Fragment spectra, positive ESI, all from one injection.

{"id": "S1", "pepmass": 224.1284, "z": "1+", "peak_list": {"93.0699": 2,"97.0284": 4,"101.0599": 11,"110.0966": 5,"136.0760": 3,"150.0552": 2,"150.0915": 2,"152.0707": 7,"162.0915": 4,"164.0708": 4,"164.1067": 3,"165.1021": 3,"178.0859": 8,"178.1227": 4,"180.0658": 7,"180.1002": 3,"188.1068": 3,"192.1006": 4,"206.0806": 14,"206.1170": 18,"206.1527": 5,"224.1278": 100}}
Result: Ion formula C12H18NO3+; adduct and structure open. Eluted at 0.7 min.
Fragment ions: m/z 93.0699 C7H9+ (C5H9NO3 lost); m/z 97.0284 C5H5O2+ (C7H13NO lost); m/z 101.0599 C5H9O2+ (C7H9NO lost); m/z 110.0966 C7H12N+ (C5H6O3 lost); m/z 136.0760 C8H10NO+ (C4H8O2 lost); m/z 150.0552 C8H8NO2+ (C4H10O lost); m/z 150.0915 C9H12NO+ (C3H6O2 lost); m/z 152.0707 C8H10NO2+ (C4H8O lost); m/z 162.0915 C10H12NO+ (C2H6O2 lost); m/z 164.0708 C9H10NO2+ (C3H8O lost); m/z 164.1067 C10H14NO+ (C2H4O2 lost); m/z 178.0859 C10H12NO2+ (C2H6O lost); m/z 178.1227 C11H16NO+ (CH2O2 lost); m/z 180.0658 C9H10NO3+ (C3H8 lost); m/z 188.1068 C12H14NO+ (2 H2O lost); m/z 206.1170 C12H16NO2+ (H2O lost); m/z 224.1278 C12H18NO3+ precursor

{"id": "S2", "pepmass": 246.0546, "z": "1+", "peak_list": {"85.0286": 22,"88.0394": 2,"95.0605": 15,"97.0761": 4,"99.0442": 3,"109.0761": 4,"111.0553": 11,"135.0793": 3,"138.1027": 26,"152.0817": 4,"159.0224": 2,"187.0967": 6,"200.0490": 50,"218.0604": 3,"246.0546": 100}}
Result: Ion formula probably C8H12N3O4S+. Eluted at 0.7 min.
Fragment ions: m/z 85.0286 C4H5O2+ (C4H7N3O2S lost); m/z 88.0394 C3H6NO2+ (C5H6N2O2S lost); m/z 95.0605 C5H7N2+ (C3H5NO4S lost); m/z 97.0761 C5H9N2+ (C3H3NO4S lost); m/z 99.0442 C5H7O2+ (C3H5N3O2S lost); m/z 109.0761 C6H9N2+ (C2H3NO4S lost); m/z 111.0553 C5H7N2O+ (C3H5NO3S lost); m/z 138.1027 C7H12N3+ (CO4S lost); m/z 152.0817 C7H10N3O+ (CH2O3S lost); m/z 159.0224 C5H7N2O2S+ (C3H5NO2 lost); m/z 200.0490 C7H10N3O2S+ (CH2O2 lost); m/z 218.0604 C7H12N3O3S+ (CO lost); m/z 246.0546 C8H12N3O4S+ precursor

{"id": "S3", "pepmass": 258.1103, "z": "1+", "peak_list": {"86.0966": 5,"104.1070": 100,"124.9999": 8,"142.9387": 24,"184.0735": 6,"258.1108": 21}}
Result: Ion formula C8H21NO6P+; adduct and structure open. Eluted at 0.8 min.
Fragment ions: m/z 86.0966 C5H12N+ (C3H9O6P lost); m/z 104.1070 C5H14NO+ (C3H7O5P lost); m/z 124.9999 C2H6O4P+ (C6H15NO2 lost); m/z 184.0735 C5H15NO4P+ (C3H6O2 lost); m/z 258.1108 C8H21NO6P+ precursor

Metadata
Source given for the study: Ocean Environmental Samples
Instrument: Q Exactive
Method: Q Exactive
Dataset: 220420 EcoHABMBARI0421 EnvMetabOrbi
Repository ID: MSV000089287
